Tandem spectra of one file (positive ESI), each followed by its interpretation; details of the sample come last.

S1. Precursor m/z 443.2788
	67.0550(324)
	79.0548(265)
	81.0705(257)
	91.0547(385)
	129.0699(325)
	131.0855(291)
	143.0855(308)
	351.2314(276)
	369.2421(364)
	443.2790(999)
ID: Composition C27H39O5+; not identified further. Estimated probability 1.00. CE 27.5.
Peaks:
443.2790 precursor
369.2421 C24H33O3+ (loss of C3H6O2)
351.2314 C24H31O2+ (loss of C3H8O3)
143.0855 C11H11+
131.0855 C10H11+
129.0699 C10H9+
91.0547 C7H7+
81.0705 C6H9+
79.0548 C6H7+
67.0550 C5H7+

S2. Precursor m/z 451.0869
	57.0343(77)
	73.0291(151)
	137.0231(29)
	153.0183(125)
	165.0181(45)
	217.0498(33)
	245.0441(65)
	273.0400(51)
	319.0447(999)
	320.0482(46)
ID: Putatively Myricetin-3-O-xyloside (C20H18O12, [M+H]+): O=c1c(OC2OCC(O)C(O)C2O)c(-c2cc(O)c(O)c(O)c2)oc2cc(O)cc(O)c12 Stereochemistry is not determined. CE 27.5.
Peaks:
319.0447 C15H11O8+
273.0400 C14H9O6+
245.0441 C13H9O5+
217.0498 C12H9O4+
165.0181 C8H5O4+
153.0183 C7H5O4+
137.0231 C7H5O3+
73.0291 C3H5O2+

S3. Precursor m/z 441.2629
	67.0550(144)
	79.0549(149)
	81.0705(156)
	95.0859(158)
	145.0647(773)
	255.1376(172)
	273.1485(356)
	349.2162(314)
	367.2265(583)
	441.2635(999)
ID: Composition C27H37O5+; not identified further. Estimated probability 0.93. CE 27.5.
Peaks:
441.2635 precursor
367.2265 C24H31O3+ (loss of C3H6O2)
349.2162 C24H29O2+ (loss of C3H8O3)
273.1485 C17H21O3+
255.1376 C17H19O2+
145.0647 C10H9O+
95.0859 C7H11+
81.0705 C6H9+
79.0549 C6H7+
67.0550 C5H7+

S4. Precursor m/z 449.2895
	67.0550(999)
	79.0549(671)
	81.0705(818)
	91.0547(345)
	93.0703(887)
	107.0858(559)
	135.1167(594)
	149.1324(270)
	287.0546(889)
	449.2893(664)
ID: Composition C26H41O6+; not identified further. Estimated probability 0.99. CE 27.5.
Peaks:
449.2893 precursor
149.1324 C11H17+
135.1167 C10H15+
107.0858 C8H11+
93.0703 C7H9+
91.0547 C7H7+
81.0705 C6H9+
79.0549 C6H7+
67.0550 C5H7+

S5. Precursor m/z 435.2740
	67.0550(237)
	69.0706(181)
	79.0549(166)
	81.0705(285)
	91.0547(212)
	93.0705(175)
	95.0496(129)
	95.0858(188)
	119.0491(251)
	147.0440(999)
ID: Composition C25H39O6+; not identified further. Estimated probability 0.99. CE 27.5.
Peaks:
147.0440 C9H7O2+
119.0491 C8H7O+
95.0858 C7H11+
95.0496 C6H7O+
93.0705 C7H9+
91.0547 C7H7+
81.0705 C6H9+
79.0549 C6H7+
69.0706 C5H9+
67.0550 C5H7+

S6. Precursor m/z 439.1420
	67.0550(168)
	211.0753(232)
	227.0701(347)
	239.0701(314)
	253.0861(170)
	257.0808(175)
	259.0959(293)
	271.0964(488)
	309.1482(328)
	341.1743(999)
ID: Likely formula C21H26O8S ([M+H]+, ion C21H27O8S+). Estimated probability 0.98. CE 27.5.
Ranked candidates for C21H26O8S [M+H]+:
COc1c2cc(c(O)c1OC)CCCCC(OS(=O)(=O)O)CCc1ccc(O)c-2c1, p=30%
COc1c2cc(c(OS(=O)(=O)O)c1OC)CCCCC(O)CCc1ccc(O)c-2c1 (in silico), p=6%
COc1c2cc(c(O)c1OC)-c1cc(ccc1O)CCC(OS(=O)(=O)O)CCCC2 (in silico), p=4%
not listed, p=60%
Peaks:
341.1743 C21H25O4+ (loss of H2O4S)
309.1482 C20H21O3+
271.0964 C16H15O4+
259.0959 C15H15O4+
257.0808 C15H13O4+
253.0861 C16H13O3+
239.0701 C15H11O3+
227.0701 C14H11O3+
211.0753 C14H11O2+
67.0550 C5H7+

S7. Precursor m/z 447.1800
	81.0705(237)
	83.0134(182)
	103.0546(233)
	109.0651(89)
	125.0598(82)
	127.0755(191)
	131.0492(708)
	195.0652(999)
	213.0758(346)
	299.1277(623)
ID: Ion formula probably C27H27O6+. Estimated probability 0.73. CE 27.5.
Peaks:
299.1277 C18H19O4+
213.0758 C10H13O5+
195.0652 C10H11O4+
131.0492 C9H7O+
127.0755 C7H11O2+
125.0598 C7H9O2+
109.0651 C7H9O+
103.0546 C8H7+
83.0134 C4H3O2+
81.0705 C6H9+

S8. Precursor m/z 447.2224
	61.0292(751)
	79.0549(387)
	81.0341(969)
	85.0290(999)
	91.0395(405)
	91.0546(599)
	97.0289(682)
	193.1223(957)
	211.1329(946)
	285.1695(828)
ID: Composition C21H35O10+; not identified further. Estimated probability 0.99. CE 27.5.
Peaks:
285.1695 C15H25O5+
211.1329 C12H19O3+
193.1223 C12H17O2+
97.0289 C5H5O2+
91.0546 C7H7+
91.0395 C3H7O3+
85.0290 C4H5O2+
81.0341 C5H5O+
79.0549 C6H7+
61.0292 C2H5O2+

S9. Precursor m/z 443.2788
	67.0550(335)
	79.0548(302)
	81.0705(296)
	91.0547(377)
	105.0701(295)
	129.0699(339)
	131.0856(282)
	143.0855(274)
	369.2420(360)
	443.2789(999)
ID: Composition C27H39O5+; not identified further. Estimated probability 1.00. CE 27.5.
Peaks:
443.2789 precursor
369.2420 C24H33O3+ (loss of C3H6O2)
143.0855 C11H11+
131.0856 C10H11+
129.0699 C10H9+
105.0701 C8H9+
91.0547 C7H7+
81.0705 C6H9+
79.0548 C6H7+
67.0550 C5H7+

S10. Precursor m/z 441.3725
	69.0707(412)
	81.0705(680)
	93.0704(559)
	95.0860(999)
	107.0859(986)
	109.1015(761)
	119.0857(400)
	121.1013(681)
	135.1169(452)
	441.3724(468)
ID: Composition C30H49O2+; not identified further. Likely class: Prenol lipids. Estimated probability 1.00. CE 27.5.
Ranked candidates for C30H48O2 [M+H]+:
allobetulone, CC1(C)CCC23CCC4(C)C(CCC5C6(C)CCC(=O)C(C)(C)C6CCC54C)C2C1OC3, p=8%
Betulinaldehyde, C=C(C)C1CCC2(C=O)CCC3(C)C(CCC4C5(C)CCC(O)C(C)(C)C5CCC43C)C12, p=4%
CC1(C)CCC23CCC4(C)C(CCC5C6(C)C(=O)CCC(C)(C)C6CCC54C)C2C1OC3, p=4%
C=C(C=O)C1CCC2(C)CCC3(C)C(CCC4C5(C)CCC(O)C(C)(C)C5CCC43C)C12, p=3%
not listed, p=81%
Peaks:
441.3724 precursor
135.1169 C10H15+
121.1013 C9H13+
119.0857 C9H11+
109.1015 C8H13+
107.0859 C8H11+
95.0860 C7H11+
93.0704 C7H9+
81.0705 C6H9+
69.0707 C5H9+

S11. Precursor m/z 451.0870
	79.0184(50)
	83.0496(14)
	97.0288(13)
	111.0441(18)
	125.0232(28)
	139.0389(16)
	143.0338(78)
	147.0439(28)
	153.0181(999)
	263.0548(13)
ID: Composition C20H19O12+; not identified further. Estimated probability 1.00. CE 27.5.
Peaks:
153.0181 C7H5O4+
143.0338 C6H7O4+
79.0184 C5H3O+

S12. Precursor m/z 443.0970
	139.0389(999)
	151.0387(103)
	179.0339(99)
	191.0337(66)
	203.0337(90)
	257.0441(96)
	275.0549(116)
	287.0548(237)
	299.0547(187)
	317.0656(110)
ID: Composition C22H19O10+; not identified further. Estimated probability 1.00. CE 27.5.
Peaks:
317.0656 C16H13O7+
299.0547 C16H11O6+
287.0548 C15H11O6+
275.0549 C14H11O6+
257.0441 C14H9O5+
203.0337 C11H7O4+
191.0337 C10H7O4+
179.0339 C9H7O4+
151.0387 C8H7O3+
139.0389 C7H7O3+

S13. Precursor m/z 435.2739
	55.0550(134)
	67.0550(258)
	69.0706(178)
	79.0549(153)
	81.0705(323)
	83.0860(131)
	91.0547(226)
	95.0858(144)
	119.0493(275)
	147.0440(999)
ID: Likely formula C25H38O6 ([M+H]+, ion C25H39O6+). Estimated probability 0.96. CE 27.5.
Peaks:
147.0440 C9H7O2+
119.0493 C8H7O+
95.0858 C7H11+
91.0547 C7H7+
83.0860 C6H11+
81.0705 C6H9+
79.0549 C6H7+
69.0706 C5H9+
67.0550 C5H7+
55.0550 C4H7+

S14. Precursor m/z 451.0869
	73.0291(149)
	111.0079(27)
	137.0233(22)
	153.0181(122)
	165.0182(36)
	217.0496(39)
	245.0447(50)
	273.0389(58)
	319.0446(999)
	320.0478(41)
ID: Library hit: Myricetin-3-O-xyloside; C20H18O12; [M+H]+; O=c1c(OC2OCC(O)C(O)C2O)c(-c2cc(O)c(O)c(O)c2)oc2cc(O)cc(O)c12. Isomers are not excluded. CE 27.5.
Peaks:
319.0446 C15H11O8+
273.0389 C14H9O6+
245.0447 C13H9O5+
217.0496 C12H9O4+
165.0182 C8H5O4+
153.0181 C7H5O4+
137.0233 C7H5O3+
111.0079 C5H3O3+
73.0291 C3H5O2+

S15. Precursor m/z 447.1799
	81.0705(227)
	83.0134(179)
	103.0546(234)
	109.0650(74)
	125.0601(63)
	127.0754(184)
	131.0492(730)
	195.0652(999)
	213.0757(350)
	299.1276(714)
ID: Ion formula probably C27H27O6+. Estimated probability 0.73. CE 27.5.
Peaks:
299.1276 C18H19O4+
213.0757 C10H13O5+
195.0652 C10H11O4+
131.0492 C9H7O+
127.0754 C7H11O2+
125.0601 C7H9O2+
109.0650 C7H9O+
103.0546 C8H7+
83.0134 C4H3O2+
81.0705 C6H9+

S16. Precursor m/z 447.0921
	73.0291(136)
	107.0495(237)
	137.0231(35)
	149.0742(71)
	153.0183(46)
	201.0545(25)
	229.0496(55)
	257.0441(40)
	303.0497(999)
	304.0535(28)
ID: Likely formula C21H18O11 ([M+H]+, ion C21H19O11+). Estimated probability 0.93. CE 27.5.
Ranked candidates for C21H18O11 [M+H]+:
CC1OC(Oc2c(-c3ccc(O)c(O)c3)oc3cc(O)cc(O)c3c2=O)C(=O)C(O)C1O (in silico), p=13%
not listed, p=87%
Peaks:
303.0497 C15H11O7+
257.0441 C14H9O5+
229.0496 C13H9O4+
153.0183 C7H5O4+
107.0495 C7H7O+
73.0291 C3H5O2+

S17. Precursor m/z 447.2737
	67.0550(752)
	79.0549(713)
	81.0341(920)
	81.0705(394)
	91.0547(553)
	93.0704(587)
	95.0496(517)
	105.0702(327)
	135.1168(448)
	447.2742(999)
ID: Composition C26H39O6+; not identified further. Estimated probability 0.99. CE 27.5.
Peaks:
447.2742 precursor
135.1168 C10H15+
105.0702 C8H9+
95.0496 C6H7O+
93.0704 C7H9+
91.0547 C7H7+
81.0705 C6H9+
81.0341 C5H5O+
79.0549 C6H7+
67.0550 C5H7+

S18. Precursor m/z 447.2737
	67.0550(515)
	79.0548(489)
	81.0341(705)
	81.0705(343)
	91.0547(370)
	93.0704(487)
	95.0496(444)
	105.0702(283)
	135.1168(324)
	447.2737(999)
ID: Composition C26H39O6+; not identified further. Estimated probability 0.99. CE 27.5.
Peaks:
447.2737 precursor
135.1168 C10H15+
105.0702 C8H9+
95.0496 C6H7O+
93.0704 C7H9+
91.0547 C7H7+
81.0705 C6H9+
81.0341 C5H5O+
79.0548 C6H7+
67.0550 C5H7+

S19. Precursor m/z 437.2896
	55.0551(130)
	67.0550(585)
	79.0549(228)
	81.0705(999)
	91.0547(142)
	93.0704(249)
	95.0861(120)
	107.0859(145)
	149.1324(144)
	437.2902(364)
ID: Composition C25H41O6+; not identified further. Estimated probability 0.97. CE 27.5.
Peaks:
437.2902 precursor
149.1324 C11H17+
107.0859 C8H11+
95.0861 C7H11+
93.0704 C7H9+
91.0547 C7H7+
81.0705 C6H9+
79.0549 C6H7+
67.0550 C5H7+
55.0551 C4H7+

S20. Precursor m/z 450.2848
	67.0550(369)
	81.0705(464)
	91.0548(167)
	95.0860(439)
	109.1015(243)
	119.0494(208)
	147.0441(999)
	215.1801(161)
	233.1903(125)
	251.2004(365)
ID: Likely formula C25H36O6 ([M+NH4]+, ion C25H40NO6+). Estimated probability 0.97. CE 27.5.
Peaks:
251.2004 C16H27O2+
233.1903 C16H25O+
215.1801 C16H23+
147.0441 C9H7O2+
119.0494 C8H7O+
109.1015 C8H13+
95.0860 C7H11+
91.0548 C7H7+
81.0705 C6H9+
67.0550 C5H7+

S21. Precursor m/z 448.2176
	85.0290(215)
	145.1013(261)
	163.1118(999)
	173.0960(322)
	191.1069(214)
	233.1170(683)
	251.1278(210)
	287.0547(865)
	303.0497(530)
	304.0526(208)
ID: Likely formula C20H30O10 ([M+NH4]+, ion C20H34NO10+). Estimated probability 0.94. CE 27.5.
Ranked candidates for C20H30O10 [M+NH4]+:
CC(C=CC(=O)O)=CC=CCC(OC1OC(CO)C(O)C(O)C1O)C(C)CC(=O)O, p=41%
not listed, p=59%
Peaks:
251.1278 C14H19O4+
233.1170 C14H17O3+
191.1069 C12H15O2+
173.0960 C12H13O+
163.1118 C11H15O+
145.1013 C11H13+
85.0290 C4H5O2+

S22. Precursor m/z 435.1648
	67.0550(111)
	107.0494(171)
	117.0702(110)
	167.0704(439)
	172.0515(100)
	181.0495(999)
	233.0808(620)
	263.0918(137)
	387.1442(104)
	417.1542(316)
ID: Likely formula C22H26O9 ([M+H]+, ion C22H27O9+). Estimated probability 0.99. CE 27.5.
Ranked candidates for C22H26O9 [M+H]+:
Ciwujiatone, COc1cc(C(=O)C2COC(c3cc(OC)c(O)c(OC)c3)C2CO)cc(OC)c1O, p=45%
not listed, p=55%
Peaks:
417.1542 C22H25O8+ (loss of H2O)
387.1442 C21H23O7+ (loss of CH4O2)
263.0918 C14H15O5+
233.0808 C13H13O4+
181.0495 C9H9O4+
172.0515 C11H8O2+•
167.0704 C9H11O3+
117.0702 C9H9+
107.0494 C7H7O+
67.0550 C5H7+

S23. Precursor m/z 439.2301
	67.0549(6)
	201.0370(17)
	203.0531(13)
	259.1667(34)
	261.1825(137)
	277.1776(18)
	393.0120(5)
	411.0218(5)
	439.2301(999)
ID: Likely formula C21H36O8 ([M+Na]+, ion C21H36NaO8+). Estimated probability 0.99. CE 27.5.
Peaks:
439.2301 precursor
277.1776 C15H26NaO3+
261.1825 C15H26NaO2+
259.1667 C15H24NaO2+
203.0531 C6H12NaO6+
201.0370 C6H10NaO6+
67.0549 C5H7+

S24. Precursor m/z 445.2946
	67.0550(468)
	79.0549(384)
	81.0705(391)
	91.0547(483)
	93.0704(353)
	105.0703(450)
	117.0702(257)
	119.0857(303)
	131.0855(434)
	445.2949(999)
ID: Composition C27H41O5+; not identified further. Estimated probability 0.99. CE 27.5.
Peaks:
445.2949 precursor
131.0855 C10H11+
119.0857 C9H11+
117.0702 C9H9+
105.0703 C8H9+
93.0704 C7H9+
91.0547 C7H7+
81.0705 C6H9+
79.0549 C6H7+
67.0550 C5H7+

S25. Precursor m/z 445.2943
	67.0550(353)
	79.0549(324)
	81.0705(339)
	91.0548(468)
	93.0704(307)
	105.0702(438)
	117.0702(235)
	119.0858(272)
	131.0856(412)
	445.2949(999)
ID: Composition C27H41O5+; not identified further. Estimated probability 0.99. CE 27.5.
Peaks:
445.2949 precursor
131.0856 C10H11+
119.0858 C9H11+
117.0702 C9H9+
105.0702 C8H9+
93.0704 C7H9+
91.0548 C7H7+
81.0705 C6H9+
79.0549 C6H7+
67.0550 C5H7+

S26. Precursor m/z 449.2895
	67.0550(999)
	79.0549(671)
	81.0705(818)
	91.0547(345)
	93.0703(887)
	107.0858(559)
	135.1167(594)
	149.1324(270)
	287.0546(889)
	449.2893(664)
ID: Composition C26H41O6+; not identified further. Estimated probability 0.99. CE 27.5.
Peaks:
449.2893 precursor
149.1324 C11H17+
135.1167 C10H15+
107.0858 C8H11+
93.0703 C7H9+
91.0547 C7H7+
81.0705 C6H9+
79.0549 C6H7+
67.0550 C5H7+

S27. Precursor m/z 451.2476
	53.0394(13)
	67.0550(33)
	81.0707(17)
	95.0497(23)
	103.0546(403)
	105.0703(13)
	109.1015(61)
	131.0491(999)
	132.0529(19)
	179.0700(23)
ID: Ion formula probably C28H35O5+. Estimated probability 0.73. CE 27.5.
Peaks:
131.0491 C9H7O+
109.1015 C8H13+
103.0546 C8H7+

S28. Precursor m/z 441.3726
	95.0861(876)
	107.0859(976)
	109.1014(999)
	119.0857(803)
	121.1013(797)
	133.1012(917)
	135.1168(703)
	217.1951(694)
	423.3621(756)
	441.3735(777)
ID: Composition C30H49O2+; not identified further. Estimated probability 1.00. CE 27.5.
Peaks:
441.3735 precursor
423.3621 C30H47O+ (loss of H2O)
217.1951 C16H25+
135.1168 C10H15+
133.1012 C10H13+
121.1013 C9H13+
119.0857 C9H11+
109.1014 C8H13+
107.0859 C8H11+
95.0861 C7H11+

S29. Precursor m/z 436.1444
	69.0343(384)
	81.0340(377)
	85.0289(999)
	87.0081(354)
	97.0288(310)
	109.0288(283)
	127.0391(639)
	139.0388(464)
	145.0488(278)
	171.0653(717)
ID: Composition C17H26NO12+; not identified further. Likely class: Organooxygen compounds. Estimated probability 0.99. CE 27.5.
Peaks:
171.0653 C8H11O4+
145.0488 C6H9O4+
139.0388 C7H7O3+
127.0391 C6H7O3+
109.0288 C6H5O2+
97.0288 C5H5O2+
87.0081 C3H3O3+
85.0289 C4H5O2+
81.0340 C5H5O+
69.0343 C4H5O+

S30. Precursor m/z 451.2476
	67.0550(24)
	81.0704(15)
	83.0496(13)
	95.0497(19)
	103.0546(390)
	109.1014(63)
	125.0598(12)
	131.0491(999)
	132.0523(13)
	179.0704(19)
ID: Ion formula probably C28H35O5+. Estimated probability 0.73. CE 27.5.
Peaks:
131.0491 C9H7O+
109.1014 C8H13+
103.0546 C8H7+

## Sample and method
Study organism: Morella rubra
Instrument: Q Exactive
Project: Reference metabolome of Morella rubra, several tissues, redundant spectra removed
